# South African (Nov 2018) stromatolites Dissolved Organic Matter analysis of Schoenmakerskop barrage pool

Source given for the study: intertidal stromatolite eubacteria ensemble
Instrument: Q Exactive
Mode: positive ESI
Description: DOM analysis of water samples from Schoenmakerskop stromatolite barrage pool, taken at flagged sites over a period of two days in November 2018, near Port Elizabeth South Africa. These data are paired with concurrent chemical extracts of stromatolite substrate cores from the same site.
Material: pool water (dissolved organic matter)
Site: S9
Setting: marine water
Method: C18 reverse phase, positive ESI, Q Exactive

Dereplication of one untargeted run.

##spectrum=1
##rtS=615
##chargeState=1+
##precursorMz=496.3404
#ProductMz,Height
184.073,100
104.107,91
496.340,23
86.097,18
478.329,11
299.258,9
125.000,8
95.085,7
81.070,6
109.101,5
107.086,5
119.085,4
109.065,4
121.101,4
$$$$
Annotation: LPC 16:0, C24H50NO7P, [M+H]+; lysophosphatidylcholine by its class-specific fragments.
Peak formulas, by exact mass: 496.340 precursor; 478.329 C24H49NO6P+ (H2O lost); 299.258 C18H35O3+; 184.073 C5H15NO4P+; 125.000 C2H6O4P+; 119.085 C9H11+; 109.101 C8H13+; 109.065 C7H9O+; 107.086 C8H11+; 104.107 C5H14NO+; 95.085 C7H11+; 86.097 C5H12N+; 81.070 C6H9+

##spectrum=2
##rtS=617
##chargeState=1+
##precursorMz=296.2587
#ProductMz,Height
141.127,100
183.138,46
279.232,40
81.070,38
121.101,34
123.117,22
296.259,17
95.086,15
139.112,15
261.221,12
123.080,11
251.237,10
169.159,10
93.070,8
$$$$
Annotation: Composition C18H34NO2+; not identified further.
Peak formulas, by exact mass: 296.259 precursor; 279.232 C18H31O2+ (NH3 lost); 261.221 C18H29O+ (H2O + NH3 lost); 251.237 C17H31O+ (CH3NO lost); 183.138 C11H19O2+; 169.159 C11H21O+; 141.127 C9H17O+; 139.112 C9H15O+; 123.117 C9H15+; 123.080 C8H11O+; 121.101 C9H13+; 95.086 C7H11+; 93.070 C7H9+; 81.070 C6H9+

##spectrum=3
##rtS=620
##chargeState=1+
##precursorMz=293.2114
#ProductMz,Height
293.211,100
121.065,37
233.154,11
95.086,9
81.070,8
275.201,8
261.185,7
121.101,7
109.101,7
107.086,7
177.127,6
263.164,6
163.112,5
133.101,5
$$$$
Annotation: C18H29O3+; most likely C18H28O3 as [M+H]+. No structure assigned.
Peak formulas, by exact mass: 293.211 precursor; 275.201 C18H27O2+ (H2O lost); 263.164 C16H23O3+ (C2H6 lost); 261.185 C17H25O2+ (CH4O lost); 233.154 C15H21O2+ (C3H8O lost); 177.127 C12H17O+; 163.112 C11H15O+; 133.101 C10H13+; 121.101 C9H13+; 121.065 C8H9O+; 109.101 C8H13+; 107.086 C8H11+; 95.086 C7H11+; 81.070 C6H9+

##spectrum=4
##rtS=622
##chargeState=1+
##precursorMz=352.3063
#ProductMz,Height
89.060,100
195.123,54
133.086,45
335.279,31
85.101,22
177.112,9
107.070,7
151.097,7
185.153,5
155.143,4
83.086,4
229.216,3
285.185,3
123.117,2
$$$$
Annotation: C18H42NO5+; most likely C18H38O5 as [M+NH4]+. No structure assigned. Class: Organooxygen compounds.
Peak formulas, by exact mass: 335.279 C18H39O5+ (NH3 lost); 195.123 C8H19O5+; 185.153 C11H21O2+; 151.097 C6H15O4+; 107.070 C4H11O3+; 85.101 C6H13+
Ranked candidates for C18H38O5 [M+NH4]+: 2-[2-[2-(2-decoxyethoxy)ethoxy]ethoxy]ethanol, CCCCCCCCCCOCCOCCOCCOCCO: 0.37; 2-[2-[2-[2-(8-methylnonoxy)ethoxy]ethoxy]ethoxy]ethanol, CC(C)CCCCCCCOCCOCCOCCOCCO: 0.05; other: 0.58

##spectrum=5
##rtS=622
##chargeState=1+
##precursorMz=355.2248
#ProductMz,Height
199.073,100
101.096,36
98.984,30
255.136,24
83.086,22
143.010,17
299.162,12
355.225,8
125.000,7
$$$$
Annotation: C16H36O6P+; most likely C16H35O6P as [M+H]+. No structure assigned. Class: Organic phosphoric acids and derivatives.
Peak formulas, by exact mass: 355.225 precursor; 299.162 C12H28O6P+ (C4H8 lost); 255.136 C10H24O5P+; 199.073 C6H16O5P+; 143.010 C2H8O5P+; 125.000 C2H6O4P+; 101.096 C6H13O+; 98.984 H4O4P+; 83.086 C6H11+
Ranked candidates for C16H35O6P [M+H]+: CCCCOCCOP(=O)(OCCCC)OCCOCCCC (in silico): 0.22; other: 0.78

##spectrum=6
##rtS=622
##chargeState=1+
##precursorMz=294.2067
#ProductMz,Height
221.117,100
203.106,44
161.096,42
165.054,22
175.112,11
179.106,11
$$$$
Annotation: Composition C17H28NO3+; not identified further. Class: Benzene and substituted derivatives.
Peak formulas, by exact mass: 221.117 C13H17O3+ (C4H11N lost); 179.106 C11H15O2+; 175.112 C12H15O+; 165.054 C9H9O3+; 161.096 C11H13O+

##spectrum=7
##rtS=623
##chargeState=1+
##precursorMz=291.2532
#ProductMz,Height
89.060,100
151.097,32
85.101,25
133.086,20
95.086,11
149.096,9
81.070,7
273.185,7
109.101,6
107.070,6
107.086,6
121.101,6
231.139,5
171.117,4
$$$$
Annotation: C16H35O4+; most likely C16H34O4 as [M+H]+. No structure assigned.
Peak formulas, by exact mass: 151.097 C6H15O4+; 121.101 C9H13+; 109.101 C8H13+; 107.086 C8H11+; 107.070 C4H11O3+; 95.086 C7H11+; 85.101 C6H13+; 81.070 C6H9+
Ranked candidates for C16H34O4 [M+H]+: 2-[2-(2-decoxyethoxy)ethoxy]ethanol, CCCCCCCCCCOCCOCCOCCO: 0.30; 2-[2-[2-(8-methylnonoxy)ethoxy]ethoxy]ethanol, CC(C)CCCCCCCOCCOCCOCCO: 0.16; 2-[2-[2-(7-methylnonoxy)ethoxy]ethoxy]ethanol, CCC(C)CCCCCCOCCOCCOCCO: 0.06; 2-[2-[2-(3-methylnonoxy)ethoxy]ethoxy]ethanol, CCCCCCC(C)CCOCCOCCOCCO: 0.06; other: 0.42

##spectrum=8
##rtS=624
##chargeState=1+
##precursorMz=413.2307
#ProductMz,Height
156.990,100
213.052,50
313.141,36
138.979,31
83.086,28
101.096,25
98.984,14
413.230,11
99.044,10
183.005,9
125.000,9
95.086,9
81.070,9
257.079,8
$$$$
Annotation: C18H38O8P+; most likely C18H37O8P as [M+H]+. No structure assigned.
Peak formulas, by exact mass: 413.230 precursor; 313.141 C12H26O7P+; 257.079 C8H18O7P+; 213.052 C6H14O6P+; 183.005 C4H8O6P+; 156.990 C2H6O6P+; 138.979 C2H4O5P+; 125.000 C2H6O4P+; 101.096 C6H13O+; 99.044 C5H7O2+; 98.984 H4O4P+; 95.086 C7H11+; 83.086 C6H11+; 81.070 C6H9+
Ranked candidates for C18H37O8P [M+H]+: CCCCOCCOP(=O)(OCCOCCCC)OCC(=O)OCCCC (in silico): 0.17; other: 0.83

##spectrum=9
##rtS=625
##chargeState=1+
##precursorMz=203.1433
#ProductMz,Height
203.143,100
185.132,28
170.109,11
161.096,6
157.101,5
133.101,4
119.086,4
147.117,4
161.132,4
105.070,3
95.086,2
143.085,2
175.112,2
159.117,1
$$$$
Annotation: C14H19O+; most likely C14H18O as [M+H]+. No structure assigned.
Peak formulas, by exact mass: 203.143 precursor; 185.132 C14H17+ (H2O lost); 175.112 C12H15O+ (C2H4 lost); 170.109 C13H14+•; 161.132 C12H17+ (C2H2O lost); 161.096 C11H13O+ (C3H6 lost); 159.117 C12H15+ (C2H4O lost); 157.101 C12H13+ (C2H6O lost); 147.117 C11H15+ (C3H4O lost); 143.085 C11H11+ (C3H8O lost); 133.101 C10H13+ (C4H6O lost); 119.086 C9H11+ (C5H8O lost); 105.070 C8H9+ (C6H10O lost); 95.086 C7H11+

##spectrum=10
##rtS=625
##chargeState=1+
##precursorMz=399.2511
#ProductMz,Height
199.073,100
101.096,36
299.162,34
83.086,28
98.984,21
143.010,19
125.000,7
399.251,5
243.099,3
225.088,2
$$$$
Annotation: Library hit: Tri(butoxyethyl)phosphate; C18H39O7P; [M+H]+; CCCCOCCOP(=O)(OCCOCCCC)OCCOCCCC.
Peak formulas, by exact mass: 399.251 precursor; 299.162 C12H28O6P+ (*OP(=O)(OCCOCCCC)OCCOCCCC); 243.099 C8H20O6P+; 225.088 C8H18O5P+; 199.073 C6H16O5P+; 143.010 C2H8O5P+; 125.000 C2H6O4P+; 101.096 C6H13O+ (*CCOCCCC); 98.984 H4O4P+; 83.086 C6H11+

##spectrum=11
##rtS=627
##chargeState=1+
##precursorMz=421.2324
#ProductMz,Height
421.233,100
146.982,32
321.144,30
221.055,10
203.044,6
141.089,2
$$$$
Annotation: C18H39NaO7P+; most likely C18H39O7P as [M+Na]+. No structure assigned. Class: Organic phosphoric acids and derivatives.
Peak formulas, by exact mass: 421.233 precursor; 321.144 C12H27NaO6P+; 221.055 C6H15NaO5P+; 203.044 C6H13NaO4P+; 146.982 C2H5NaO4P+; 141.089 C6H14NaO2+
Ranked candidates for C18H39O7P [M+Na]+: Tri(butoxyethyl)phosphate, CCCCOCCOP(=O)(OCCOCCCC)OCCOCCCC: 0.17; other: 0.83

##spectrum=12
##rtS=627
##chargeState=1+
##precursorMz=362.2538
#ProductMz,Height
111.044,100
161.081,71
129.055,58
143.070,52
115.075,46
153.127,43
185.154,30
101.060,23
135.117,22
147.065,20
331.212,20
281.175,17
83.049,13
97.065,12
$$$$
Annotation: C18H36NO6+; most likely C18H32O6 as [M+NH4]+. No structure assigned. Class: Fatty Acyls.
Peak formulas, by exact mass: 331.212 C17H31O6+ (CH5N lost); 281.175 C16H25O4+ (C2H11NO2 lost); 185.154 C11H21O2+; 161.081 C7H13O4+; 153.127 C10H17O+; 147.065 C6H11O4+; 143.070 C7H11O3+; 135.117 C10H15+; 129.055 C6H9O3+; 115.075 C6H11O2+; 111.044 C6H7O2+; 101.060 C5H9O2+; 97.065 C6H9O+; 83.049 C5H7O+

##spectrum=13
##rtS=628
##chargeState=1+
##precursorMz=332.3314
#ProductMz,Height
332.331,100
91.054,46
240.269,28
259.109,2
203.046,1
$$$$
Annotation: Benzyl-dimethyl-tetradecylammonium, CCCCCCCCCCCCCC[N+](C)(C)Cc1ccccc1 or a close isomer (C23H42N, [M]+). Class: Benzene and substituted derivatives.
Peak formulas, by exact mass: 332.331 precursor; 240.269 C16H34N+ (C7H8 lost); 91.054 C7H7+
Ranked candidates for C23H42N [M]+: Benzyl-dimethyl-tetradecylammonium, CCCCCCCCCCCCCC[N+](C)(C)Cc1ccccc1: 0.98; other: 0.02

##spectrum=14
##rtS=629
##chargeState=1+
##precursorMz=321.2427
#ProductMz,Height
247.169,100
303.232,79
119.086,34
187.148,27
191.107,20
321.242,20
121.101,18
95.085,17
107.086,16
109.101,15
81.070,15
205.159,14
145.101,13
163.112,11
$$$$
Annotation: C20H33O3+; most likely C20H32O3 as [M+H]+. No structure assigned. Class: Prenol lipids.
Peak formulas, by exact mass: 321.242 precursor; 303.232 C20H31O2+ (H2O lost); 247.169 C16H23O2+ (C4H10O lost); 205.159 C14H21O+; 191.107 C12H15O2+; 187.148 C14H19+; 163.112 C11H15O+; 145.101 C11H13+; 121.101 C9H13+; 119.086 C9H11+; 109.101 C8H13+; 107.086 C8H11+; 95.085 C7H11+; 81.070 C6H9+

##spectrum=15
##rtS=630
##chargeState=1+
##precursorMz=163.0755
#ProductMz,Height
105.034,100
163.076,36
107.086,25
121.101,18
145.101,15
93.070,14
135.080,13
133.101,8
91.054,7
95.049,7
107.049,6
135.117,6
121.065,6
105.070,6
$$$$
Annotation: Composition C10H11O2+; not identified further. May be an in-source fragment.
Peak formulas, by exact mass: 163.076 precursor; 135.080 C9H11O+ (CO lost); 121.065 C8H9O+ (C2H2O lost); 107.086 C8H11+ (C2O2 lost); 107.049 C7H7O+ (C3H4O lost); 105.070 C8H9+ (C2H2O2 lost); 105.034 C7H5O+ (C3H6O lost); 95.049 C6H7O+ (C4H4O lost); 93.070 C7H9+ (C3H2O2 lost); 91.054 C7H7+ (C3H4O2 lost)

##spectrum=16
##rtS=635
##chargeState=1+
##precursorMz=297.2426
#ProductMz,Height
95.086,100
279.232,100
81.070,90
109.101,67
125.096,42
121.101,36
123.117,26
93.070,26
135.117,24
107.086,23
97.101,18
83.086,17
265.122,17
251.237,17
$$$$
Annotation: Composition C18H33O3+; not identified further.
Peak formulas, by exact mass: 279.232 C18H31O2+ (H2O lost); 251.237 C17H31O+ (CH2O2 lost); 135.117 C10H15+; 125.096 C8H13O+; 123.117 C9H15+; 121.101 C9H13+; 109.101 C8H13+; 107.086 C8H11+; 97.101 C7H13+; 95.086 C7H11+; 93.070 C7H9+; 83.086 C6H11+; 81.070 C6H9+

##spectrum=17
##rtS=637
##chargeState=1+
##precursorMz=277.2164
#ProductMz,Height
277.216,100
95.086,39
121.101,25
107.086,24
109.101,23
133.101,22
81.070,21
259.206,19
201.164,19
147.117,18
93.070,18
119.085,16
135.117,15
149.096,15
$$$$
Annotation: Composition C18H29O2+; not identified further.
Peak formulas, by exact mass: 277.216 precursor; 259.206 C18H27O+ (H2O lost); 201.164 C15H21+ (C3H8O2 lost); 149.096 C10H13O+; 147.117 C11H15+; 135.117 C10H15+; 133.101 C10H13+; 121.101 C9H13+; 119.085 C9H11+; 109.101 C8H13+; 107.086 C8H11+; 95.086 C7H11+; 93.070 C7H9+; 81.070 C6H9+

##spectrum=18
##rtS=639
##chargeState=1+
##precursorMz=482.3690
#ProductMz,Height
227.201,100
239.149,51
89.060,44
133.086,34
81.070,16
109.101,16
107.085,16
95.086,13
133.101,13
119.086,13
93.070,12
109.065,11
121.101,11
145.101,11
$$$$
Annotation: C24H52NO8+; most likely C24H48O8 as [M+NH4]+. No structure assigned.
Peak formulas, by exact mass: 239.149 C10H23O6+; 227.201 C14H27O2+; 145.101 C11H13+; 133.101 C10H13+; 133.086 C6H13O3+; 121.101 C9H13+; 119.086 C9H11+; 109.101 C8H13+; 109.065 C7H9O+; 107.085 C8H11+; 95.086 C7H11+; 93.070 C7H9+; 89.060 C4H9O2+; 81.070 C6H9+
Ranked candidates for C24H48O8 [M+NH4]+: CCCCCCCCCCCC(=O)OCCOCCOCCOCCOCCOCCO: 0.44; other: 0.56

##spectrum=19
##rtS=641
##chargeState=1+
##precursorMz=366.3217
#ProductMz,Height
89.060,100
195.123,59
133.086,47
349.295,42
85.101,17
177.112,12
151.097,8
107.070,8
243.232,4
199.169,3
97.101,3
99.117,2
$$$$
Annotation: C19H44NO5+; most likely C19H40O5 as [M+NH4]+. No structure assigned. Class: Organooxygen compounds.
Peak formulas, by exact mass: 349.295 C19H41O5+ (NH3 lost); 195.123 C8H19O5+; 151.097 C6H15O4+; 107.070 C4H11O3+; 85.101 C6H13+
Ranked candidates for C19H40O5 [M+NH4]+: 2-[2-[2-(2-undecoxyethoxy)ethoxy]ethoxy]ethanol, CCCCCCCCCCCOCCOCCOCCOCCO: 0.49; other: 0.51

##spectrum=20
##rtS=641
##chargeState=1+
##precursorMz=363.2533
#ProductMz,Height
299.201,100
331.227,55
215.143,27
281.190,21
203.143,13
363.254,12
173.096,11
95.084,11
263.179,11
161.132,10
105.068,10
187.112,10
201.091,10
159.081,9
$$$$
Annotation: C22H35O4+; most likely C22H34O4 as [M+H]+. No structure assigned.
Peak formulas, by exact mass: 363.254 precursor; 331.227 C21H31O3+ (CH4O lost); 299.201 C20H27O2+ (C2H8O2 lost); 281.190 C20H25O+ (C2H10O3 lost); 263.179 C20H23+; 215.143 C15H19O+; 203.143 C14H19O+; 187.112 C13H15O+; 173.096 C12H13O+; 161.132 C12H17+; 159.081 C11H11O+
